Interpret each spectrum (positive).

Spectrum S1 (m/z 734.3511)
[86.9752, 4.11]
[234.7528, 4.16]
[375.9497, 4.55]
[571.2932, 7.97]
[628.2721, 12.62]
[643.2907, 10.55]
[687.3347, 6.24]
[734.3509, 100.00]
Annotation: No annotation. Observed at 321 s.

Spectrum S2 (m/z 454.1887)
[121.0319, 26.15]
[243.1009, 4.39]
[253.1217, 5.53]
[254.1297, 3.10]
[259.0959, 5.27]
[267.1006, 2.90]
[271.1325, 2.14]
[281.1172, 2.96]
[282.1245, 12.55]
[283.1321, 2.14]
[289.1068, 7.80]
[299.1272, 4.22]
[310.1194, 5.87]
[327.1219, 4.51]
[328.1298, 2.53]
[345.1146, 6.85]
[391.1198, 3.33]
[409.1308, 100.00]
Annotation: No annotation. Observed at 322 s.

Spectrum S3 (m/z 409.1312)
[58.0420, 2.09]
[61.0114, 4.59] <C2H5S+>
[69.0343, 4.33] <C4H5O+>
[95.0493, 2.31]
[107.0859, 3.00]
[121.0318, 100.00] <C4H9O2S+>
[133.0322, 2.78]
[166.0620, 4.39]
[171.0805, 2.59]
[211.1112, 3.40]
[213.0911, 3.31]
[215.1065, 3.26]
[225.0905, 3.10]
[225.1275, 5.63] <C16H17O+>
[231.1019, 6.08] <C14H15O3+>
[239.1059, 10.16] <C16H15O2+>
[243.1005, 14.84] <C15H15O3+>
[251.1063, 7.12] <C17H15O2+>
[253.1219, 23.73] <C17H17O2+>
[254.1297, 21.29] <C17H18O2+•>
[255.1369, 2.12]
[259.0960, 17.64] <C15H15O4+>
[267.1011, 16.77] <C17H15O3+>
[271.1317, 8.56]
[281.1174, 12.51] <C18H17O3+>
[282.1245, 53.76] <C18H18O3+•>
[283.1325, 6.42] <C18H19O3+>
[289.1064, 27.15] <C16H17O5+>
[299.1273, 17.50] <C18H19O4+>
[309.1118, 2.52]
[310.1198, 16.35] <C19H18O4+•>
[327.1221, 15.42] <C19H19O5+>
[328.1303, 17.79] <C19H20O5+•>
[345.1143, 16.16] <C19H21O4S+>
[391.1205, 7.73] <C20H23O6S+>
[409.1307, 95.36] <C20H25O7S+ precursor>
Annotation: Composition C20H25O7S+; not identified further. Likely class: Naphthopyrans. (p = 0.92). Observed at 323 s.

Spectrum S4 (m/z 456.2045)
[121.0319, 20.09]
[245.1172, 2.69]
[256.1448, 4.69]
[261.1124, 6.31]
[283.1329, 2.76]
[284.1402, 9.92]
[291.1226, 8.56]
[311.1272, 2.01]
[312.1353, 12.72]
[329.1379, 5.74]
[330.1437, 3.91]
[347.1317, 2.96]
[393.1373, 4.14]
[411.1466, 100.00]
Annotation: No annotation. Observed at 326 s.

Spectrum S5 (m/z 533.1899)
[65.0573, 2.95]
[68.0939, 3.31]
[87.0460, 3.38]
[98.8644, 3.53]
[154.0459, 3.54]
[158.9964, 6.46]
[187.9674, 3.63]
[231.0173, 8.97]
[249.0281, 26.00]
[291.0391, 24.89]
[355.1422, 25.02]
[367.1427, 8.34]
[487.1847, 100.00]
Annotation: No annotation. Observed at 327 s.

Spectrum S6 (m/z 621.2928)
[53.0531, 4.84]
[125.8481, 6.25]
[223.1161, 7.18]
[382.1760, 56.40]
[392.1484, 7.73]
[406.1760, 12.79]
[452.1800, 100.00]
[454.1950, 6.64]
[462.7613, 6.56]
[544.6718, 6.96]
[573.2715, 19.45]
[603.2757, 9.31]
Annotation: Unassigned. Observed at 332 s.

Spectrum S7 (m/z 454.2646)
[55.0186, 6.49] <C3H3O+>
[57.0343, 4.89] <C3H5O+>
[61.0291, 11.46] <C2H5O2+>
[69.0341, 11.54] <C4H5O+>
[69.0705, 10.16] <C5H9+>
[71.0494, 6.15] <C4H7O+>
[73.0289, 63.62] <C3H5O2+>
[81.0697, 5.39] <C6H9+>
[85.0288, 100.00] <C4H5O2+>
[91.0394, 6.64] <C3H7O3+>
[97.0287, 60.69] <C5H5O2+>
[115.0389, 48.05] <C5H7O3+>
[127.0389, 48.34] <C6H7O3+>
[133.0492, 66.85] <C5H9O4+>
[145.0492, 80.71] <C6H9O4+>
[150.0761, 6.92] <C5H12NO4+>
[163.0600, 19.29] <C6H11O5+>
[179.0220, 5.81]
[197.7761, 5.36]
[223.0584, 9.11]
[241.0709, 9.63] <C11H13O6+>
[251.1653, 7.40]
[259.0818, 12.89]
[271.1606, 6.11]
[365.1802, 6.24] <C16H29O9+>
Annotation: C20H40NO10+; most likely C20H36O10 as [M+NH4]+. No structure assigned. Likely class: Fatty Acyls. (p = 0.99). Observed at 333 s.

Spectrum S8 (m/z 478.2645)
[61.0289, 7.07] <C2H5O2+>
[69.0340, 8.74] <C4H5O+>
[73.0290, 42.70] <C3H5O2+>
[81.0705, 9.19]
[85.0288, 42.92] <C4H5O2+>
[91.0549, 5.71] <C7H7+>
[93.0703, 36.11] <C7H9+>
[97.0285, 28.30] <C5H5O2+>
[105.0702, 6.29] <C8H9+>
[107.0857, 54.64] <C8H11+>
[115.0390, 28.12] <C5H7O3+>
[121.1012, 38.75] <C9H13+>
[127.0389, 16.60] <C6H7O3+>
[133.0492, 32.81] <C5H9O4+>
[135.1165, 11.33] <C10H15+>
[145.0493, 34.13] <C6H9O4+>
[149.1322, 100.00] <C11H17+>
[159.0641, 6.45]
[159.1175, 6.79]
[163.0598, 5.39] <C6H11O5+>
[217.0699, 6.09] <C9H13O6+>
[223.0597, 7.00] <C11H11O5+>
[237.7995, 7.03]
[241.0710, 8.74] <C11H13O6+>
[257.0146, 5.26]
[259.0810, 9.01] <C11H15O7+>
[261.9872, 5.92]
[292.8401, 5.26]
[320.2108, 6.08]
[337.6989, 6.63]
[337.7366, 11.60]
[449.3574, 5.85]
Annotation: Level 3: related to the [M+NH4]+ ion of [(1S,5R)-6,6-Dimethylbicyclo[3.1.1]hept-2-en-2-yl]methyl 6-O-alpha-L-arabinopyranosyl-beta-D-glucopyranoside, CC1(C)C2CC=C(COC3OC(COC4OCC(O)C(O)C4O)C(O)C(O)C3O)C1C2, with +CH2 (+14.0157 Da). So [M+NH4]+ of C22H36O10. Treat the relationship as a lead only. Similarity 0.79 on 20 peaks. Observed at 333 s.

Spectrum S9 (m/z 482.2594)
[55.0186, 5.19] <C3H3O+>
[57.0341, 7.92] <C3H5O+>
[61.0291, 16.27] <C2H5O2+>
[69.0341, 17.47] <C4H5O+>
[73.0290, 89.55] <C3H5O2+>
[85.0288, 78.08] <C4H5O2+>
[87.0447, 5.95] <C4H7O2+>
[91.0395, 7.03] <C3H7O3+>
[97.0287, 80.86] <C5H5O2+>
[99.0648, 5.86]
[99.0798, 6.34] <C6H11O+>
[115.0390, 76.81] <C5H7O3+>
[127.0389, 52.25] <C6H7O3+>
[133.0493, 100.00] <C5H9O4+>
[144.0657, 13.83]
[145.0491, 92.24] <C6H9O4+>
[150.0760, 14.06] <C5H12NO4+>
[153.1272, 39.53] <C10H17O+>
[162.0764, 7.45] <C6H12NO4+>
[163.0598, 15.20] <C6H11O5+>
[171.1378, 41.16] <C10H19O2+>
[180.0865, 7.10] <C6H14NO5+>
[223.0597, 13.87] <C11H11O5+>
[241.0702, 12.55] <C11H13O6+>
[249.1478, 10.22] <C15H21O3+>
[259.0803, 10.69] <C11H15O7+>
[264.9324, 6.34]
[285.1697, 9.42] <C15H25O5+>
[337.7126, 16.11]
[337.7516, 13.62]
Annotation: C21H40NO11+; most likely C21H36O11 as [M+NH4]+. No structure assigned. (p = 0.97). Observed at 335 s.

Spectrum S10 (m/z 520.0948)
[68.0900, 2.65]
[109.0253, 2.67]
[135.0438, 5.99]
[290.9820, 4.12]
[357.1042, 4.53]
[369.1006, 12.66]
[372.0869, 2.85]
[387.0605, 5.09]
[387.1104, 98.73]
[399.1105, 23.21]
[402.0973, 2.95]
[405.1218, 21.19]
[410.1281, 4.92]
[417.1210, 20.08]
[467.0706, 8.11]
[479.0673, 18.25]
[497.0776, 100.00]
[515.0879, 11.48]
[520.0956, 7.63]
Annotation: No annotation. Observed at 336 s.

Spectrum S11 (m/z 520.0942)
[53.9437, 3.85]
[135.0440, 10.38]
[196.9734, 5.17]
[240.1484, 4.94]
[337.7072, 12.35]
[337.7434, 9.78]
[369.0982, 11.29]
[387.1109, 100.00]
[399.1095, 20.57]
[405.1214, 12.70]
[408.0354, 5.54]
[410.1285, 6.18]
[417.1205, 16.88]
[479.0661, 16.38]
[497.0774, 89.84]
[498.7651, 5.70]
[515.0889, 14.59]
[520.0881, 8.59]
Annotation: No confident match or formula. Observed at 338 s.

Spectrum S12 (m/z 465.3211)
[57.0705, 19.76] <C4H9+>
[81.0704, 77.15] <C6H9+>
[93.0703, 13.71] <C7H9+>
[99.0806, 27.66] <C6H11O+>
[107.0859, 9.74] <C8H11+>
[109.1014, 35.77] <C8H13+>
[131.0854, 12.34] <C10H11+>
[135.1167, 16.38] <C10H15+>
[159.1163, 10.12] <C12H15+>
[171.0806, 9.64] <C12H11O+>
[173.0953, 33.76] <C12H13O+>
[179.1433, 16.70] <C12H19O+>
[181.1584, 35.82] <C12H21O+>
[187.1115, 33.96] <C13H15O+>
[191.1067, 22.09] <C12H15O2+>
[205.1215, 11.52] <C13H17O2+>
[231.1374, 13.01] <C15H19O2+>
[249.1465, 42.77]
[251.1999, 10.00] <C16H27O2+>
[265.1588, 31.23]
[267.1734, 16.24]
[283.1681, 33.06]
[285.1847, 24.37]
[295.2050, 34.45]
[301.1798, 14.75]
[303.1964, 14.61]
[311.1998, 12.72]
[313.2146, 35.72]
[319.1893, 10.03] <C19H27O4+>
[331.2278, 11.38]
[347.2221, 19.06] <C21H31O4+>
[393.2782, 38.43] <C27H37O2+>
[411.2885, 62.06] <C27H39O3+>
[429.2988, 100.00] <C27H41O4+>
[447.3095, 80.13] <C27H43O5+>
[465.3201, 95.85] <C27H45O6+ precursor>
Annotation: Composition C27H45O6+; not identified further. (p = 0.99). Observed at 350 s.
Candidates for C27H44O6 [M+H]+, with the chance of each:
  Ponasterone A, CC(C)CCC(O)C(C)(O)C1CCC2(O)C3=CC(=O)C4CC(O)C(O)CC4(C)C3CCC12C: 47%
  Ecdysone, CC(C(O)CCC(C)(C)O)C1CCC2(O)C3=CC(=O)C4CC(O)C(O)CC4(C)C3CCC12C: 22%
  CC(C)(O)CCC(O)C(C)(O)C1CCC2C3=CC(=O)C4CC(O)C(O)CC4(C)C3CCC21C: 9%
  not listed: 22%

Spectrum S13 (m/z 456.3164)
[59.0498, 35.91] <C3H7O+>
[103.0759, 11.33] <C5H11O2+>
[115.0757, 3.38]
[117.0913, 8.28] <C6H13O2+>
[131.0702, 100.00] <C6H11O3+>
[175.1326, 3.39]
[189.1120, 4.75] <C9H17O4+>
[329.0573, 2.66]
[337.8285, 5.83]
[337.8673, 4.77]
[379.7447, 3.07]
[390.7015, 2.85]
Annotation: C21H46NO9+; most likely C21H42O9 as [M+NH4]+. No structure assigned. (p = 0.99). Observed at 377 s.
Candidates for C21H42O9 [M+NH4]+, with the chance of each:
  CC(O)COC(C)COC(C)COC(C)COC(C)COC(C)COC(C)C(=O)O (in silico): 15%
  CC(O)COC(C)COC(C)COC(C)COC(C)COC(C)COCCC(=O)O: 5%
  not listed: 80%

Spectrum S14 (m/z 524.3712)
[75.9435, 2.38]
[86.0967, 5.82] <C5H12N+>
[104.1072, 67.04] <C5H14NO+>
[104.9581, 2.85]
[124.9996, 3.50]
[184.0730, 100.00] <C5H15NO4P+>
[337.8082, 9.48]
[338.1426, 2.85]
[339.2889, 3.35]
[506.3620, 8.30] <C26H53NO6P+>
[524.3707, 26.86] <C26H55NO7P+ precursor>
Annotation: Level 3: LPC 18:0 | C26H54NO7P | [M+H]+. Branching and the place of the chain on the backbone are not determined. Observed at 433 s.

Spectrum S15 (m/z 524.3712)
[75.9621, 2.19]
[86.0971, 4.90] <C5H12N+>
[104.1072, 85.94] <C5H14NO+>
[184.0732, 100.00] <C5H15NO4P+>
[184.8726, 2.14]
[186.8665, 2.45]
[203.0008, 2.06]
[310.3388, 2.07]
[337.7700, 2.60]
[337.8049, 5.10]
[341.3030, 2.45]
[354.7474, 2.50]
[379.4669, 2.27]
[506.3593, 8.45] <C26H53NO6P+>
[524.3701, 32.69] <C26H55NO7P+ precursor>
Annotation: LPC 18:0, C26H54NO7P, [M+H]+; lysophosphatidylcholine by its class-specific fragments. Observed at 434 s.

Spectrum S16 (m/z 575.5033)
[55.0552, 5.11] <C4H7+>
[57.0705, 25.81] <C4H9+>
[67.0549, 22.91] <C5H7+>
[69.0705, 23.17] <C5H9+>
[71.0860, 30.25] <C5H11+>
[81.0703, 38.60] <C6H9+>
[83.0860, 22.91] <C6H11+>
[85.1018, 24.01] <C6H13+>
[95.0859, 50.05] <C7H11+>
[97.1016, 12.68] <C7H13+>
[109.1012, 22.63] <C8H13+>
[111.1171, 6.70] <C8H15+>
[121.1012, 7.57] <C9H13+>
[123.1165, 11.74] <C9H15+>
[239.2375, 6.52] <C16H31O+>
[263.2364, 11.64] <C18H31O+>
[278.3503, 5.90]
[571.4761, 5.86]
[575.5014, 100.00] <C37H67O4+ precursor>
Annotation: C37H67O4+; most likely C37H68O5 as [M+H-H2O]+. No structure assigned. (p = 0.92). Observed at 434 s.

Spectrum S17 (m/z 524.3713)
[60.0817, 2.64]
[86.0968, 5.87] <C5H12N+>
[104.1072, 74.90] <C5H14NO+>
[184.0731, 100.00] <C5H15NO4P+>
[341.3054, 3.12]
[506.3593, 9.38] <C26H53NO6P+>
[524.3703, 31.79] <C26H55NO7P+ precursor>
Annotation: LPC 18:0, C26H54NO7P, [M+H]+; lysophosphatidylcholine by its class-specific fragments. Observed at 434 s.

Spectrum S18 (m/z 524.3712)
[60.0815, 2.32]
[86.0970, 6.87] <C5H12N+>
[104.1072, 72.71] <C5H14NO+>
[184.0731, 100.00] <C5H15NO4P+>
[258.1089, 2.21]
[341.3035, 2.33]
[506.3597, 10.58] <C26H53NO6P+>
[524.3705, 32.74] <C26H55NO7P+ precursor>
Annotation: LPC 18:0, C26H54NO7P, [M+H]+; lysophosphatidylcholine by its class-specific fragments. Branching and the place of the chain on the backbone are not determined. Observed at 435 s.

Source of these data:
Species: Podocarpus macrophyllus
Acquired on: Orbitrap Fusion
Material: flower
Setting: botanical garden, adult live plants
Data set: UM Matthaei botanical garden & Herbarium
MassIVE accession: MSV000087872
